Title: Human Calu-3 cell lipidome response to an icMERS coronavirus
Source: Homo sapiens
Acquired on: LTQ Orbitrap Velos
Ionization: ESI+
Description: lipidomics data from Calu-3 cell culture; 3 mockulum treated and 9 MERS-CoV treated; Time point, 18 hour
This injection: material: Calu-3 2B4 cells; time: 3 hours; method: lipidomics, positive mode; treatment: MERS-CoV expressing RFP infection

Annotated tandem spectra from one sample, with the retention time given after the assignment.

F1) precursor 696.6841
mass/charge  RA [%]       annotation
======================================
229.216      19           C14H29O2+
243.232      8            C15H31O2+
255.232      17           C16H31O2+
257.247      20           C16H33O2+
269.248      17           C17H33O2+
283.263      100          C18H35O2+
297.279      25           C19H37O2+
311.295      93           C20H39O2+
325.310      13           C21H41O2+
339.326      15           C22H43O2+
353.343      6            C23H45O2+
367.358      7            C24H47O2+
369.372      14           C24H49O2+
381.374      9            C25H49O2+
395.390      14           C26H51O2+
397.404      16           C26H53O2+
409.406      8            C27H53O2+
423.420      65           C28H55O2+
437.435      21           C29H57O2+
451.451      89           C30H59O2+
465.467      12           C31H61O2+
479.483      23           C32H63O2+
Likely formula C44H86O4 ([M+NH4]+, ion C44H90NO4+). Confidence 0.95. Observed at 71.1 min.

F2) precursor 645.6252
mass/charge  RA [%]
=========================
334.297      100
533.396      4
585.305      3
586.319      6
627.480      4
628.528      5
Ion formula C40H82N2NaO2+; adduct and structure open. This ion alone may not settle the call. Confidence 0.93. Observed at 39.1 min.

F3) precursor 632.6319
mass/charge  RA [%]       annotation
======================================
95.085       3
97.101       3
109.101      3
266.285      100          C18H36N+
267.288      8
284.295      14           C18H38NO+
349.347      3
366.374      5            C24H48NO+
614.624      37           C42H80NO+ (loss of H2O)
615.629      8
Ion formula C42H82NO2+; adduct and structure open. Confidence 1.00. Observed at 64.1 min.

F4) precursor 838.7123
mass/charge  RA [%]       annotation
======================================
146.982      6
184.074      5
252.269      8            C17H34N+
264.269      43           C18H34N+
280.300      20           C19H38N+
282.280      3
292.300      100          C20H38N+
310.311      9            C20H40NO+
384.384      3
646.651      5            C43H84NO2+ (loss of C7H12O6)
654.616      5
655.621      30
658.650      20           C44H84NO2+ (loss of C6H12O6)
660.667      9            C44H86NO2+ (loss of C6H10O6)
676.662      4            C44H86NO3+ (loss of C6H10O5)
779.614      13
Lipid: HexCer 44:2;O2 (C50H95NO8, [M+H]+). Sum composition; the individual chains are not resolved. Observed at 64.7 min.

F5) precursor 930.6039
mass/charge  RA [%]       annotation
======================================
286.984      100
469.433      41
470.432      8
483.318      25
484.439      44
591.283      14           C27H46NO11P+•
631.686      12
653.551      40
667.574      13
705.608      20
726.847      13
736.494      7            C41H71NO8P+ (loss of C8H18O5)
747.743      8
786.690      7
827.576      8
868.657      7
870.558      25
871.682      23
872.561      56
875.349      14
912.576      56           C49H85O13P+•
913.746      49
Level 3: PI 40:5 | C49H85O13P | [M+NH4]+. Observed at 50.6 min.

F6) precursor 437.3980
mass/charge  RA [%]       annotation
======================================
95.085       46           C7H11+
97.101       93           C7H13+
109.101      40           C8H13+
111.117      66           C8H15+
121.101      13           C9H13+
123.117      34           C9H15+
125.133      24           C9H17+
135.117      16           C10H15+
137.133      22           C10H17+
139.112      10           C9H15O+
149.133      15           C11H17+
151.148      14           C11H19+
153.128      11           C10H17O+
163.149      12           C12H19+
167.143      10           C11H19O+
319.336      26           C23H43+ (loss of C5H10O3)
329.321      26
337.346      43           C23H45O+ (loss of C5H8O2)
347.331      100          C24H43O+ (loss of C4H10O2)
365.342      76           C24H45O2+ (loss of C4H8O)
383.352      30           C24H47O3+ (loss of C4H6)
437.400      38           C28H53O3+ (precursor)
Best ion formula, uncertain: C28H53O3+. Confidence 0.72. Observed at 36.3 min.

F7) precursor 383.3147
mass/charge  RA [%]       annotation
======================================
95.085       19           C7H11+
97.101       8            C7H13+
109.101      16           C8H13+
121.101      12           C9H13+
123.117      10           C9H15+
135.117      12           C10H15+
139.112      10           C9H15O+
149.133      12           C11H17+
153.127      10           C10H17O+
163.148      10           C12H19+
167.143      11           C11H19O+
181.159      8            C12H21O+
191.180      6            C14H23+ (loss of C9H20O4)
195.174      8            C13H23O+ (loss of C10H20O3)
209.190      7            C14H25O+ (loss of C9H18O3)
247.242      27           C18H31+ (loss of C5H12O4)
265.253      33           C18H33O+ (loss of C5H10O3)
275.237      18
293.248      45           C19H33O2+ (loss of C4H10O2)
311.258      100          C19H35O3+ (loss of C4H8O)
329.269      79           C19H37O4+ (loss of C4H6)
365.304      15           C23H41O3+ (loss of H2O)
Ion formula C23H43O4+; adduct and structure open. Confidence 0.98. Observed at 35.1 min.

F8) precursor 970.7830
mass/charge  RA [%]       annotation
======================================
91.054       66           C7H7+
93.070       36           C7H9+
95.085       58           C7H11+
105.070      53           C8H9+
107.085      33           C8H11+
109.101      34           C8H13+
117.070      49           C9H9+
119.086      56           C9H11+
121.101      37           C9H13+
129.070      28           C10H9+
131.086      68           C10H11+
133.101      48           C10H13+
143.086      26           C11H11+
145.101      42           C11H13+
147.117      27           C11H15+
159.117      28           C12H15+
171.117      30           C13H15+
201.164      28           C15H21+
203.180      27           C15H23+
339.289      34           C21H39O3+
623.504      34           C41H67O4+
625.519      100          C41H69O4+
Level 3: TG 60:11 | C63H100O6 | [M+NH4]+. Only the total of carbons and double bonds is known. Observed at 69.5 min.

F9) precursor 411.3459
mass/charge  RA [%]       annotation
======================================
95.085       26           C7H11+
97.101       14           C7H13+
109.101      21           C8H13+
121.101      16           C9H13+
123.117      18           C9H15+
135.117      16           C10H15+
139.112      12           C9H15O+
149.133      18           C11H17+
153.127      13           C10H17O+
163.148      13           C12H19+
167.143      13           C11H19O+
181.159      12           C12H21O+
217.018      59
275.273      29           C20H35+ (loss of C5H12O4)
293.284      42           C20H37O+ (loss of C5H10O3)
303.268      35
319.264      11
321.279      81           C21H37O2+ (loss of C4H10O2)
339.290      100          C21H39O3+ (loss of C4H8O)
357.300      92           C21H41O4+ (loss of C4H6)
393.337      23           C25H45O3+ (loss of H2O)
411.347      88           C25H47O4+ (precursor)
Best ion formula, uncertain: C25H47O4+. Confidence 0.74. Observed at 43.7 min.

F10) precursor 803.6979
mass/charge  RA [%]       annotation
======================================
125.000      4
167.980      3
184.073      100          C5H15NO4P+
185.077      4
SM 41:0;O2, C46H95N2O6P, [M+H]+; sphingomyelin by its class-specific fragments. Sum composition; the individual chains are not resolved. Observed at 63.3 min.

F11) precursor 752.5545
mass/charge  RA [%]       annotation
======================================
95.085       14           C7H11+
97.065       9            C6H9O+
97.101       8            C7H13+
109.101      10           C8H13+
120.966      73
121.101      15           C9H13+
135.117      14           C10H15+
145.998      14           C2H6NNaO3P+
149.133      7            C11H17+
164.009      100          C2H8NNaO4P+
184.074      16
265.253      8            C18H33O+
307.300      52           C21H39O+
361.275      12           C23H37O3+
414.275      7            C20H42NNaO4P+
441.239      39           C21H39NaO6P+
445.269      12           C21H43NaO6P+
589.556      33
611.539      32           C39H72NaO3+ (loss of C2H8NO4P)
629.549      9            C39H74NaO4+ (loss of C2H6NO3P)
709.516      91           C39H75NaO7P+ (loss of C2H5N)
752.556      7            C41H80NNaO7P+ (precursor)
Ion formula C41H80NNaO7P+; adduct and structure open. This ion alone may not settle the call. Confidence 0.91. Observed at 60.9 min.

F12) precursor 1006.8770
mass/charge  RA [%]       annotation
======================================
91.054       7            C7H7+
95.085       23           C7H11+
97.101       7            C7H13+
109.101      13           C8H13+
111.116      8            C8H15+
117.070      9            C9H9+
119.086      8            C9H11+
121.101      6            C9H13+
123.117      8            C9H15+
129.070      8            C10H9+
131.086      13           C10H11+
145.101      9            C11H13+
159.116      7
171.117      8            C13H15+
201.164      8            C15H21+
311.236      8
349.346      8            C24H45O+
623.503      15           C41H67O4+
649.507      8
661.613      100          C43H81O4+
707.597      9            C47H79O4+
733.614      8            C49H81O4+
triacylglycerol; TG 62:7; C65H112O6; [M+NH4]+. Observed at 72.4 min.

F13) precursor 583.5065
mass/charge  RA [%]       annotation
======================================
91.054       16           C7H7+
93.070       31           C7H9+
95.085       47           C7H11+
97.065       26           C6H9O+
97.101       15           C7H13+
105.070      14           C8H9+
107.085      19           C8H11+
109.101      24           C8H13+
117.070      7            C9H9+
119.085      23           C9H11+
121.101      36           C9H13+
123.117      8            C9H15+
131.086      9            C10H11+
133.101      13           C10H13+
135.117      23           C10H15+
145.101      7            C11H13+
149.133      8            C11H17+
171.117      7            C13H15+
203.179      7            C15H23+
279.268      100          C19H35O+
285.221      11           C20H29O+
583.510      27           C39H67O3+ (precursor)
Best ion formula, uncertain: C39H67O3+. Confidence 0.51. Observed at 55.4 min.

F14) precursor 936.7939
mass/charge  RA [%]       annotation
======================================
91.054       13           C7H7+
93.070       11           C7H9+
95.085       30           C7H11+
97.101       13           C7H13+
105.070      9            C8H9+
107.085      8            C8H11+
109.101      21           C8H13+
117.070      10           C9H9+
119.086      11           C9H11+
121.101      16           C9H13+
123.117      11           C9H15+
131.086      14           C10H11+
133.101      9            C10H13+
135.117      14           C10H15+
145.101      10           C11H13+
171.117      9            C13H15+
201.164      8            C15H21+
311.238      9            C22H31O+
591.535      100          C38H71O4+
592.539      23
637.519      13           C42H69O4+
649.520      11           C43H69O4+
Likely formula C60H102O6 ([M+NH4]+, ion C60H106NO6+). Confidence 1.00. Observed at 70.7 min.

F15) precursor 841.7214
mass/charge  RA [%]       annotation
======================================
95.085       2            C7H11+
109.101      1            C8H13+
184.074      2            C9H12O4+•
313.253      1            C22H33O+
314.256      2
537.488      5            C34H65O4+
549.488      2
551.504      5            C35H67O4+
559.470      4
563.504      14           C36H67O4+
564.508      2
565.519      1
571.471      2            C35H64NaO4+
573.486      4
577.520      4
585.486      13           C36H66NaO4+
586.489      2
587.501      1            C36H68NaO4+
591.536      2            C38H71O4+
599.502      4            C37H68NaO4+
613.516      2            C38H70NaO4+
841.727      100          C52H98NaO6+ (precursor)
Likely formula C52H98O6 ([M+Na]+, ion C52H98NaO6+). Confidence 0.94. Observed at 71.0 min.

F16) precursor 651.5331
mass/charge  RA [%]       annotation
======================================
91.054       37           C7H7+
93.070       27           C7H9+
95.085       48           C7H11+
97.101       17           C7H13+
105.070      29           C8H9+
107.085      16           C8H11+
109.101      31           C8H13+
111.117      10           C8H15+
117.070      27           C9H9+
119.085      30           C9H11+
121.101      12           C9H13+
123.117      15           C9H15+
129.070      14           C10H9+
131.086      38           C10H11+
133.101      18           C10H13+
143.086      12           C11H11+
145.101      25           C11H13+
147.117      10           C11H15+
157.101      10           C12H13+
159.117      16           C12H15+
341.305      16           C21H41O3+
651.534      100          C43H71O4+ (precursor)
Ion formula C43H71O4+; adduct and structure open. Confidence 0.97. Observed at 49.3 min.

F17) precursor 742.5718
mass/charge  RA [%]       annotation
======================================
95.085       8            C7H11+
97.101       4
109.101      6            C8H13+
121.101      4            C9H13+
123.117      3
135.117      4
146.982      5
184.073      25           C5H15NO4P+
266.285      10           C18H36N+
305.284      2
337.274      5            C21H37O3+
339.290      17           C21H39O3+
351.290      21           C22H39O3+
353.305      12           C22H41O3+
364.261      16           C18H39NO4P+
365.305      16           C23H41O3+
378.278      3
379.321      100          C24H43O3+
392.293      4
404.293      2
537.525      4            C35H69O3+
683.499      7
Likely formula C42H80NO7P ([M+H]+, ion C42H81NO7P+). Confidence 0.94. Observed at 59.9 min.

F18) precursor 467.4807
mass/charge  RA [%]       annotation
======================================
93.070       35           C7H9+
95.085       69           C7H11+
97.065       35           C6H9O+
97.101       84           C7H13+
101.060      22           C5H9O2+
103.075      100          C5H11O2+
107.085      46           C8H11+
109.101      55           C8H13+
111.080      32           C7H11O+
111.117      32           C8H15+
117.091      42           C6H13O2+
121.101      65           C9H13+
123.117      25           C9H15+
125.096      46           C8H13O+
131.107      22           C7H15O2+
135.117      75           C10H15+
139.112      52           C9H15O+
149.133      64           C11H17+
153.128      33           C10H17O+
163.148      44           C12H19+
167.143      22           C11H19O+
177.164      25           C13H21+
Best ion formula, uncertain: C31H63O2+. Confidence 0.76. Observed at 66.8 min.
